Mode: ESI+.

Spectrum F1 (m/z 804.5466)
>70%:
184.071
10-30%:
146.979 621.480
<10%:
599.497 622.481 623.493 745.473 [C41H71NaO8P+ loss of C3H9N] 746.481 747.492 804.551 [precursor]
Annotation: Composition C44H80NNaO8P+; not identified further. Likely class: Glycerophospholipids. Estimated probability 0.98. It comes off at 10.9 min.

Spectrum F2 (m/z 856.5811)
>70%:
184.070 [C5H15NO4P+]
10-30%:
146.978 673.499 758.571 797.497 856.585 [precursor]
<10%:
674.502 675.518 758.513 [C44H73NO7P+ loss of C6H10O] 798.506 [C46H73NO8P+ loss of C4H10]
Annotation: Likely formula C50H82NO8P ([M+H]+, ion C50H83NO8P+). Likely class: Glycerophospholipids. Estimated probability 0.98. It comes off at 10.9 min.

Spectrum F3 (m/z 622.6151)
>70%:
264.269 [C18H34N+]
10-30%:
252.269 [C17H34N+] 265.270 282.280 [C18H36NO+]
<10%:
250.260 251.262 253.271 265.216 557.998 604.611
Annotation: Likely formula C40H79NO3 ([M+H]+, ion C40H80NO3+). Likely class: Sphingolipids. Estimated probability 0.96. It comes off at 11.5 min.

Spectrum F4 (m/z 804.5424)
>70%:
184.070
10-30%:
146.978 621.478
<10%:
599.497 622.482 623.484 745.471 [C41H71NaO8P+ loss of C3H9N] 746.470 [C40H70NNaO8P+ loss of C4H10] 747.481 804.545 [precursor]
Annotation: Composition C44H80NNaO8P+; not identified further. Likely class: Glycerophospholipids. Estimated probability 0.98. It comes off at 10.9 min.

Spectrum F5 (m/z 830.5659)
>70%:
146.980 [C2H5NaO4P+] 647.499
30-70%:
184.071 648.502 771.492 [C43H73NaO8P+ loss of C3H9N] 830.566 [precursor]
10-30%:
625.514 645.489 772.492
<10%:
626.520
Annotation: Lipid PC 38:5 (C46H82NO8P, [M+Na]+); chains and positions are not fixed. Estimated probability 0.93. It comes off at 10.1 min.

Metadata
Source given for the study: animalia
Instrument: maXis
Preparation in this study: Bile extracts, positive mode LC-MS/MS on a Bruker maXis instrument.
Material: bile
Method: positive mode LC-MS/MS, maXis
Study: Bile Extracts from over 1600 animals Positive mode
Keywords: Bile Acids, Animals, Bile Salts
